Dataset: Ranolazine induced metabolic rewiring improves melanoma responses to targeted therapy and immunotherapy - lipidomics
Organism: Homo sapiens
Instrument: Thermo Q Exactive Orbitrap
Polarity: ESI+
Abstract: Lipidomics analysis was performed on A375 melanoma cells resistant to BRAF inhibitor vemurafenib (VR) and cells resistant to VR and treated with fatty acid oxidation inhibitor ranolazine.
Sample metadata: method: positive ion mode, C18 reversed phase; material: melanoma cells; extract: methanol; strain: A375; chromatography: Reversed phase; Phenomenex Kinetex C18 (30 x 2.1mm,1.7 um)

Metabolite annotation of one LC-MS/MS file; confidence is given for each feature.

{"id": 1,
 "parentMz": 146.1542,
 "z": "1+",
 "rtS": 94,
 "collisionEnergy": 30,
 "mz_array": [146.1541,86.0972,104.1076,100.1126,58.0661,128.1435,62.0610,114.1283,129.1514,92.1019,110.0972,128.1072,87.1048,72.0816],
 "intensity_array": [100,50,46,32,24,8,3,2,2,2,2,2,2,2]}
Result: Ion C8H20NO+, likely [M+H]+ of C8H19NO; structure open. Class: Organonitrogen compounds.
Peak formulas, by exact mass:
  58.0661 C3H8N+ (loss of C5H12O)
  62.0610 C2H8NO+ (loss of C6H12)
  86.0972 C5H12N+ (loss of C3H8O)
  100.1126 C6H14N+ (loss of C2H6O)
  104.1076 C5H14NO+ (loss of C3H6)
  114.1283 C7H16N+ (loss of CH4O)
  128.1435 C8H18N+ (loss of H2O)
  146.1541 precursor
Structure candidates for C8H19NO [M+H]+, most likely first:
  N-ethyl-N-propylpropan-1-amine oxide, CCC[N+]([O-])(CC)CCC 0.31
  CCCC[N+](C)([O-])CCC (in silico) 0.06
  none of these 0.63

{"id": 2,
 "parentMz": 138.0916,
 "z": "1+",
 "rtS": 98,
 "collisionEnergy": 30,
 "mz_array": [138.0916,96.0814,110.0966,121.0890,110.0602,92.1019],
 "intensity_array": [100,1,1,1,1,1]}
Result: Composition C8H12NO+; not identified further.
Peak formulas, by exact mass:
  96.0814 C6H10N+ (loss of C2H2O)
  110.0602 C6H8NO+ (loss of C2H4)
  110.0966 C7H12N+ (loss of CO)
  121.0890 C8H11N+•
  138.0916 precursor
Structure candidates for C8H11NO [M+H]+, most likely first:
  7-ethenyl-4-azaspiro[2.4]heptan-5-one, C=CC1CC(=O)NC12CC2 0.37
  3-piperidin-1-ylprop-2-ynal, O=CC#CN1CCCCC1 0.05
  4,5-dimethyl-1,3-dihydroazepin-2-one, CC1=C(C)CC(=O)NC=C1 0.05
  none of these 0.53

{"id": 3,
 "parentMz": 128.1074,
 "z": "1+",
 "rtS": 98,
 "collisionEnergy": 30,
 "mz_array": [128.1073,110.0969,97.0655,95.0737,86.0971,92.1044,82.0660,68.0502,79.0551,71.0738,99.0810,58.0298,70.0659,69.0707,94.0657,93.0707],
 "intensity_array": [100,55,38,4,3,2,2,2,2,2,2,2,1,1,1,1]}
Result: Ion C7H14NO+, likely [M+H]+ of C7H13NO; structure open.
Peak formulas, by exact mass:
  86.0971 C5H12N+ (loss of C2H2O)
  97.0655 C6H9O+ (loss of CH5N)
  110.0969 C7H12N+ (loss of H2O)
  128.1073 precursor
Structure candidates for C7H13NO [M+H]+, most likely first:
  5-methyliminohexan-2-one, CN=C(C)CCC(C)=O 0.21
  none of these 0.79

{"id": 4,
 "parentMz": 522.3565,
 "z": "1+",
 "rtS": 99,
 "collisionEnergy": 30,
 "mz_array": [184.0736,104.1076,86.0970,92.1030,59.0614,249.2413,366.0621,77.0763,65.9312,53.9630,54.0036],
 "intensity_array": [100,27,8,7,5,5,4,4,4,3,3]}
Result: lysophosphatidylcholine; LPC 18:1; C26H52NO7P; [M+H]+.
Peak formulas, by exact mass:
  86.0970 C5H12N+
  104.1076 C5H14NO+
  184.0736 C5H15NO4P+

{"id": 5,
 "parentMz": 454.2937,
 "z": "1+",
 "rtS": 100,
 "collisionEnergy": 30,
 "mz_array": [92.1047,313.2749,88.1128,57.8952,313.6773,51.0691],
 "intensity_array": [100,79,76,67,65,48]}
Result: Lipid: LPE 16:0 (C21H44NO7P, [M+H]+).
Peak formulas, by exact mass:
  88.1128 C5H14N+
  313.2749 C19H37O3+

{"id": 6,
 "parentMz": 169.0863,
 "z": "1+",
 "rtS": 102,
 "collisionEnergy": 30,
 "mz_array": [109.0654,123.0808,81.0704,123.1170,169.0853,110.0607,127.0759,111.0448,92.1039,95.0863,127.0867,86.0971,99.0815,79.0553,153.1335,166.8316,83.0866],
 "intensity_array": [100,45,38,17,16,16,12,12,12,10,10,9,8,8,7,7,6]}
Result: Composition C9H13O3+; not identified further.
Peak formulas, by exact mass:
  79.0553 C6H7+ (loss of C3H6O3)
  81.0704 C6H9+ (loss of C3H4O3)
  83.0866 C6H11+ (loss of C3H2O3)
  95.0863 C7H11+ (loss of C2H2O3)
  99.0815 C6H11O+ (loss of C3H2O2)
  109.0654 C7H9O+ (loss of C2H4O2)
  111.0448 C6H7O2+ (loss of C3H6O)
  123.0808 C8H11O+ (loss of CH2O2)
  127.0759 C7H11O2+ (loss of C2H2O)
  169.0853 precursor

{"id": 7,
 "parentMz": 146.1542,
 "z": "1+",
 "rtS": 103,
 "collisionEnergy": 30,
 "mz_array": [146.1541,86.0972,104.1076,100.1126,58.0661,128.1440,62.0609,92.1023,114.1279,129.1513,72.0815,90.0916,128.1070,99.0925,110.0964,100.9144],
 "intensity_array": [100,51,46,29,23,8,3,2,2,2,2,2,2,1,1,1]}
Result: Ion C8H20NO+, likely [M+H]+ of C8H19NO; structure open. Class: Organonitrogen compounds.
Peak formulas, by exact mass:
  58.0661 C3H8N+ (loss of C5H12O)
  62.0609 C2H8NO+ (loss of C6H12)
  86.0972 C5H12N+ (loss of C3H8O)
  100.1126 C6H14N+ (loss of C2H6O)
  104.1076 C5H14NO+ (loss of C3H6)
  114.1279 C7H16N+ (loss of CH4O)
  128.1440 C8H18N+ (loss of H2O)
  146.1541 precursor
Structure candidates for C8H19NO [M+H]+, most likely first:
  N-ethyl-N-propylpropan-1-amine oxide, CCC[N+]([O-])(CC)CCC 0.31
  CCCC[N+](C)([O-])CCC (in silico) 0.06
  none of these 0.63

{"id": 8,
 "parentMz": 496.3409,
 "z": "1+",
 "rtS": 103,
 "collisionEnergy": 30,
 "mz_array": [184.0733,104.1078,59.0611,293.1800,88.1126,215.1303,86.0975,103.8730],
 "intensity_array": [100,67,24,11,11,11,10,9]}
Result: [M+H]+ of LPC 16:0, C24H50NO7P (rule-based lipid annotation).
Peak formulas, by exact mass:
  86.0975 C5H12N+
  88.1126 C5H14N+
  104.1078 C5H14NO+
  184.0733 C9H12O4+•

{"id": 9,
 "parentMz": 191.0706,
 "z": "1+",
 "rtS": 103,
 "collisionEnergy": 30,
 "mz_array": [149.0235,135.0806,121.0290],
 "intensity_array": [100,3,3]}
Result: Composition C11H11O3+; not identified further.
Peak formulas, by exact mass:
  149.0235 C8H5O3+ (loss of C3H6)

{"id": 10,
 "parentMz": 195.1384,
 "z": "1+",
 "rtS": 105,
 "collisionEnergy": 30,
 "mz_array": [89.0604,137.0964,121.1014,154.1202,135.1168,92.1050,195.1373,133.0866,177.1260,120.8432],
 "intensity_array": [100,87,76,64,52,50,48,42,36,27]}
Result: Ion C12H19O2+, likely [M+H]+ of C12H18O2; structure open.
Peak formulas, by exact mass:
  121.1014 C9H13+ (loss of C3H6O2)
  135.1168 C10H15+ (loss of C2H4O2)
  137.0964 C9H13O+ (loss of C3H6O)
  195.1373 precursor
Structure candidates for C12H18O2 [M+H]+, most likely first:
  C=C(C)C1CC=C(C)C(OC(C)=O)C1 0.10
  none of these 0.90

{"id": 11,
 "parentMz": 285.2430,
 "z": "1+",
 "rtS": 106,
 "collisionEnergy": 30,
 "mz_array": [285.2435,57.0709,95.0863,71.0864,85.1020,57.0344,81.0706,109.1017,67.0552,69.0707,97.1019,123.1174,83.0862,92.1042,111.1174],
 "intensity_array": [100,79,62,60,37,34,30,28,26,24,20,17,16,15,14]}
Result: Composition C17H33O3+; not identified further. Class: Glycerolipids.
Peak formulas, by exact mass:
  57.0344 C3H5O+
  57.0709 C4H9+
  67.0552 C5H7+
  69.0707 C5H9+
  71.0864 C5H11+
  81.0706 C6H9+
  83.0862 C6H11+
  85.1020 C6H13+
  95.0863 C7H11+
  97.1019 C7H13+
  109.1017 C8H13+
  111.1174 C8H15+
  123.1174 C9H15+
  285.2435 precursor

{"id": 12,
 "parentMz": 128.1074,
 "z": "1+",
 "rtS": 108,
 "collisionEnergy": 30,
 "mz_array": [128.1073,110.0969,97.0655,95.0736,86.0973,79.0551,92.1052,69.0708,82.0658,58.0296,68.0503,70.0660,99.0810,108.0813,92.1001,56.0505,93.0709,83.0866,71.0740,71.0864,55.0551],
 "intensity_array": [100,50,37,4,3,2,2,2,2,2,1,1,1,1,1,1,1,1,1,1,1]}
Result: Composition C7H14NO+; not identified further.
Peak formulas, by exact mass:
  79.0551 C6H7+ (loss of CH7NO)
  86.0973 C5H12N+ (loss of C2H2O)
  97.0655 C6H9O+ (loss of CH5N)
  110.0969 C7H12N+ (loss of H2O)
  128.1073 precursor

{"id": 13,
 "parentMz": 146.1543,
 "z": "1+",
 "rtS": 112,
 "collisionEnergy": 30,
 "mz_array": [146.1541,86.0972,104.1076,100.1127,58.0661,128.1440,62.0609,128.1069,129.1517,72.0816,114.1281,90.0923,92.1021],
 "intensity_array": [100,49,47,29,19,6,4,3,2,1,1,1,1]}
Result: Ion C8H20NO+, likely [M+H]+ of C8H19NO; structure open. Class: Organonitrogen compounds.
Peak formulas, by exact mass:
  58.0661 C3H8N+ (loss of C5H12O)
  62.0609 C2H8NO+ (loss of C6H12)
  86.0972 C5H12N+ (loss of C3H8O)
  100.1127 C6H14N+ (loss of C2H6O)
  104.1076 C5H14NO+ (loss of C3H6)
  128.1440 C8H18N+ (loss of H2O)
  146.1541 precursor
Structure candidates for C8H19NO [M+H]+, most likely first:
  N-ethyl-N-propylpropan-1-amine oxide, CCC[N+]([O-])(CC)CCC 0.31
  CCCC[N+](C)([O-])CCC (in silico) 0.06
  none of these 0.63

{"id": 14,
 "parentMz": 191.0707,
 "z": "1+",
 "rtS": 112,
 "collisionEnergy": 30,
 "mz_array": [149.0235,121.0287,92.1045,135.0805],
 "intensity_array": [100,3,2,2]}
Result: Composition C11H11O3+; not identified further.
Peak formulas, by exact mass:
  149.0235 C8H5O3+ (loss of C3H6)
Structure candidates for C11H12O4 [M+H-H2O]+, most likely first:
  2-propoxycarbonylbenzoic acid, CCCOC(=O)c1ccccc1C(=O)O 0.40
  none of these 0.60

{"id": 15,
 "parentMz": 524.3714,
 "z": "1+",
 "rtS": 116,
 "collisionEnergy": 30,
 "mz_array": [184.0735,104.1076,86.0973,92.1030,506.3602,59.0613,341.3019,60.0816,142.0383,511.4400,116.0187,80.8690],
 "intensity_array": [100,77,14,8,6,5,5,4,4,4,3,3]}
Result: lysophosphatidylcholine; LPC 18:0; C26H54NO7P; [M+H]+.
Peak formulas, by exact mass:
  60.0816 C3H10N+
  86.0973 C5H12N+
  104.1076 C5H14NO+
  184.0735 C5H15NO4P+

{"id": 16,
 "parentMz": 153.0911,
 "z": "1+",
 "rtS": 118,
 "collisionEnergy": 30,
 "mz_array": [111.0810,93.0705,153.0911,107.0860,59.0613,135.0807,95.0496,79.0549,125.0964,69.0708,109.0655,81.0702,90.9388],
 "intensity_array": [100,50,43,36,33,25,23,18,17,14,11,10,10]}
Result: Composition C9H13O2+; not identified further.
Peak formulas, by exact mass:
  69.0708 C5H9+ (loss of C4H4O2)
  79.0549 C6H7+ (loss of C3H6O2)
  81.0702 C6H9+ (loss of C3H4O2)
  93.0705 C7H9+ (loss of C2H4O2)
  95.0496 C6H7O+ (loss of C3H6O)
  107.0860 C8H11+ (loss of CH2O2)
  109.0655 C7H9O+ (loss of C2H4O)
  111.0810 C7H11O+ (loss of C2H2O)
  125.0964 C8H13O+ (loss of CO)
  135.0807 C9H11O+ (loss of H2O)
  153.0911 precursor

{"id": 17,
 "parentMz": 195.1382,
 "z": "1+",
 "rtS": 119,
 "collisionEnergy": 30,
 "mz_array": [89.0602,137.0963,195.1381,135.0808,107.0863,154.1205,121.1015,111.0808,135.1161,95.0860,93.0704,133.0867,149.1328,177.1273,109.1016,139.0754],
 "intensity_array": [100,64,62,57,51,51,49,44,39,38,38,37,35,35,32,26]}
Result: Ion C12H19O2+, likely [M+H]+ of C12H18O2; structure open.
Peak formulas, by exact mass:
  93.0704 C7H9+
  95.0860 C7H11+
  107.0863 C8H11+ (loss of C4H8O2)
  109.1016 C8H13+ (loss of C4H6O2)
  111.0808 C7H11O+ (loss of C5H8O)
  121.1015 C9H13+ (loss of C3H6O2)
  135.0808 C9H11O+ (loss of C3H8O)
  137.0963 C9H13O+ (loss of C3H6O)
  139.0754 C8H11O2+ (loss of C4H8)
  149.1328 C11H17+ (loss of CH2O2)
  195.1381 precursor
Structure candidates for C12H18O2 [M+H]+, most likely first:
  C=C(C)C1CC=C(C)C(OC(C)=O)C1 0.12
  none of these 0.88

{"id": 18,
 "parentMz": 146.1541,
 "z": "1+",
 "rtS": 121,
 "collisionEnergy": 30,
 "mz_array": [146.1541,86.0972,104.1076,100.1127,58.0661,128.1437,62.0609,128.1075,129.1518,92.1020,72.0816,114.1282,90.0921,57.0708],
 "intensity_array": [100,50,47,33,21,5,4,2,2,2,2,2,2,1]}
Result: Ion C8H20NO+, likely [M+H]+ of C8H19NO; structure open. Class: Organonitrogen compounds.
Peak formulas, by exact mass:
  58.0661 C3H8N+ (loss of C5H12O)
  62.0609 C2H8NO+ (loss of C6H12)
  72.0816 C4H10N+ (loss of C4H10O)
  86.0972 C5H12N+ (loss of C3H8O)
  100.1127 C6H14N+ (loss of C2H6O)
  104.1076 C5H14NO+ (loss of C3H6)
  114.1282 C7H16N+ (loss of CH4O)
  128.1437 C8H18N+ (loss of H2O)
  146.1541 precursor
Structure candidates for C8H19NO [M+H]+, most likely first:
  N-ethyl-N-propylpropan-1-amine oxide, CCC[N+]([O-])(CC)CCC 0.31
  CCCC[N+](C)([O-])CCC (in silico) 0.06
  none of these 0.63

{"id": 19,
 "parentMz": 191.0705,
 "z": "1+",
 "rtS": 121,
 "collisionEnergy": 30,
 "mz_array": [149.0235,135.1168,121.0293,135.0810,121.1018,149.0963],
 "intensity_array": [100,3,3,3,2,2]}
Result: Composition C11H11O3+; not identified further.
Peak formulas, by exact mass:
  149.0235 C8H5O3+ (loss of C3H6)
Structure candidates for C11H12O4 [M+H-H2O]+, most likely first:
  2-propoxycarbonylbenzoic acid, CCCOC(=O)c1ccccc1C(=O)O 0.19
  none of these 0.81

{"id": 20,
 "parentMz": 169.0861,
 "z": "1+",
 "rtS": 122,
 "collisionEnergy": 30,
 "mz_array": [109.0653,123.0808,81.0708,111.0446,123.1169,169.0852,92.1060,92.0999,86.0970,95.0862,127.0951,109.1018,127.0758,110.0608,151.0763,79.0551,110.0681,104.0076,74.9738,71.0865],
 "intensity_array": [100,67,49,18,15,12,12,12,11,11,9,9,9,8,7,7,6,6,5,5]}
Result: Precursor ion composition C9H13O3+; no structure assigned.
Peak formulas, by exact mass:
  71.0865 C5H11+ (loss of C4H2O3)
  79.0551 C6H7+ (loss of C3H6O3)
  81.0708 C6H9+ (loss of C3H4O3)
  95.0862 C7H11+ (loss of C2H2O3)
  109.0653 C7H9O+ (loss of C2H4O2)
  111.0446 C6H7O2+ (loss of C3H6O)
  123.0808 C8H11O+ (loss of CH2O2)
  127.0758 C7H11O2+ (loss of C2H2O)
  151.0763 C9H11O2+ (loss of H2O)
  169.0852 precursor

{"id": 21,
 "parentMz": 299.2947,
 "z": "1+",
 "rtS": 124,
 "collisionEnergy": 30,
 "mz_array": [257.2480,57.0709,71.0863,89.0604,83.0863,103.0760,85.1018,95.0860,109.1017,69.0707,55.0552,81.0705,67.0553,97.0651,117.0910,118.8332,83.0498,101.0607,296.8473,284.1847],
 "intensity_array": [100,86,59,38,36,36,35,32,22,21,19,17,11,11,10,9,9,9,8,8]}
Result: Ion C19H39O2+, likely [M+H]+ of C19H38O2; structure open. Class: Fatty Acyls.
Peak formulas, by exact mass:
  55.0552 C4H7+
  57.0709 C4H9+
  67.0553 C5H7+
  69.0707 C5H9+
  71.0863 C5H11+
  81.0705 C6H9+
  83.0498 C5H7O+
  83.0863 C6H11+
  85.1018 C6H13+
  95.0860 C7H11+
  97.0651 C6H9O+
  101.0607 C5H9O2+
  103.0760 C5H11O2+
  109.1017 C8H13+
  117.0910 C6H13O2+
  257.2480 C16H33O2+ (loss of C3H6)

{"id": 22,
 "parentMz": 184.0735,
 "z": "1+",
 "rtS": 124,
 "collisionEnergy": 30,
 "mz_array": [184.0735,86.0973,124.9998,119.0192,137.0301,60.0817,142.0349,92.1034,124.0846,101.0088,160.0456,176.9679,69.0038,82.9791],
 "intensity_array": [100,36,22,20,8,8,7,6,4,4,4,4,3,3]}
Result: Composition C5H15NO4P+; not identified further.
Peak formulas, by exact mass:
  60.0817 C3H10N+
  86.0973 C5H12N+ (loss of H3PO4)
  124.9998 C2H6O4P+ (loss of C3H9N)
  184.0735 precursor
